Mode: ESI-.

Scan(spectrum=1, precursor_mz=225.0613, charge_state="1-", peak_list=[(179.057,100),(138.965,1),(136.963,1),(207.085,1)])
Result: The ion is C7H13O8-. (p = 1.00). Elutes at 19.9 min. Collision energy 35.
Peak assignments: 179.057: C6H11O6- (loss of CH2O2)

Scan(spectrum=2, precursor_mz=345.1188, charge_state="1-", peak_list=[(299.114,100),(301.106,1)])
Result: The ion is C15H21O9-. (p = 0.97). Elutes at 33.2 min. Collision energy 35.
Peak assignments: 299.114: C14H19O7- (loss of CH2O2)

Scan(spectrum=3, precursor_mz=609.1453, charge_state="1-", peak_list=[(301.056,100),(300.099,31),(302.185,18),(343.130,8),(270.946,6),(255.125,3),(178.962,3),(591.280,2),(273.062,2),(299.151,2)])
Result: The ion is C27H29O16-. (p = 0.94). Elutes at 42.2 min. Collision energy 35.
Peak assignments: 301.056: C12H13O9- | 300.099: C17H16O5-•

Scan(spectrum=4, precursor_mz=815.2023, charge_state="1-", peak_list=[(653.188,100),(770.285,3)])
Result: The ion is C38H39O20-. (p = 0.95). Elutes at 44.5 min. Collision energy 35.
Peak assignments: 653.188: C33H33O14- (loss of C5H6O6)

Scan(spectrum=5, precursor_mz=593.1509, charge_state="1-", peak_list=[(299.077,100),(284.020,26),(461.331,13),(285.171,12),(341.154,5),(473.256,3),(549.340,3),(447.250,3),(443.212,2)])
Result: The ion is C27H29O15-. (p = 0.95). Elutes at 46.0 min. Collision energy 35.
Candidates for C27H30O15 [M-H]-, with the chance of each: kaempferol-3-O-rutinoside, CC1OC(OCC2OC(Oc3c(-c4ccc(O)cc4)oc4cc(O)cc(O)c4c3=O)C(O)C(O)C2O)C(O)C(O)C1O: 13% | other: 87%
Peak assignments: 341.154: C24H21O2- | 299.077: C13H15O8-

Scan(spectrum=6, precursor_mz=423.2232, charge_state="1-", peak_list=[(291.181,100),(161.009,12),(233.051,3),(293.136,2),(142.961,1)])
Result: Formula only (level 4): C19H36O10, [M-H]-. Elutes at 52.0 min. Collision energy 35.
Peak assignments: 291.181: C14H27O6- (loss of C5H8O4) | 161.009: C5H5O6-

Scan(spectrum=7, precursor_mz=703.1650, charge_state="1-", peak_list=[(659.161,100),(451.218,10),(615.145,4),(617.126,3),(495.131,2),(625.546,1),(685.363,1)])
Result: Best formula C28H33FN2O18 as [M-H]-; not identified further. Elutes at 64.0 min. Collision energy 35.

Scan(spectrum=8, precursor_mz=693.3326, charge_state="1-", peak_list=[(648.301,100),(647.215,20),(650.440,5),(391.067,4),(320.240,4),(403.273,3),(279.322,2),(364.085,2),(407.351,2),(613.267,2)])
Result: Level 4: C32H44F3N8O6-. Elutes at 66.2 min. Collision energy 35.
Peak assignments: 391.067: C17H10F3N4O4-

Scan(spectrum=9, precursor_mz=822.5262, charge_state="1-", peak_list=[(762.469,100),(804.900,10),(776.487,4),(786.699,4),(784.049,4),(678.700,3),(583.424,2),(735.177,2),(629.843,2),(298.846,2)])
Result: The ion is C43H78NNaO10P-. This ion alone may not settle the call. (p = 0.91). Elutes at 92.4 min. Collision energy 35.
Peak assignments: 776.487: C41H72NNaO9P- (loss of C2H6O) | 762.469: C40H70NNaO9P- (loss of C3H8O)

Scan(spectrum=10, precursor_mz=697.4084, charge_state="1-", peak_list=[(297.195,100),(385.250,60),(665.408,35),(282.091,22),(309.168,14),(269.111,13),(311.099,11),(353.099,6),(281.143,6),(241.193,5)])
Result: Formula C35H52F2N10O3 ([M-H]-), rings plus double bonds: 14. No structure assigned. Elutes at 103.8 min. Collision energy 35.
Peak assignments: 665.408: C34H50FN10O3- (loss of CHF) | 297.195: C12H22FN8- | 241.193: C13H25N2O2-

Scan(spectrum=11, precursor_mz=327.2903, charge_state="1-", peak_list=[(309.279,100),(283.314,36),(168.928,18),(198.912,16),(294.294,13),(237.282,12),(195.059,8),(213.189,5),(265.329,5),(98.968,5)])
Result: The ion is C20H39O3-. (p = 0.93). Elutes at 104.7 min. Collision energy 35.
Candidates for C20H40O3 [M-H]-, with the chance of each: 14-hydroxyicosanoic acid, CCCCCCC(O)CCCCCCCCCCCCC(=O)O: 14% | 15-hydroxyicosanoic acid, CCCCCC(O)CCCCCCCCCCCCCC(=O)O: 11% | 10-hydroxyicosanoic acid, CCCCCCCCCCC(O)CCCCCCCCC(=O)O: 8% | 13-hydroxyicosanoic acid, CCCCCCCC(O)CCCCCCCCCCCC(=O)O: 8% | 12-hydroxyicosanoic acid, CCCCCCCCC(O)CCCCCCCCCCC(=O)O: 8% | other: 51%
Peak assignments: 309.279: C20H37O2- (loss of H2O)

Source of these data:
Listed for the study as a whole: Petroselinum crispum, blank sample
Mass spectrometer: LTQ-FT (Thermo Fisher Scientific)
Sample metadata: tissue: shoot; cultivar: Paramount; organism: Petroselinum crispum; treatment: cultivation shelf grown
Project: LC-MS analysis of parsley
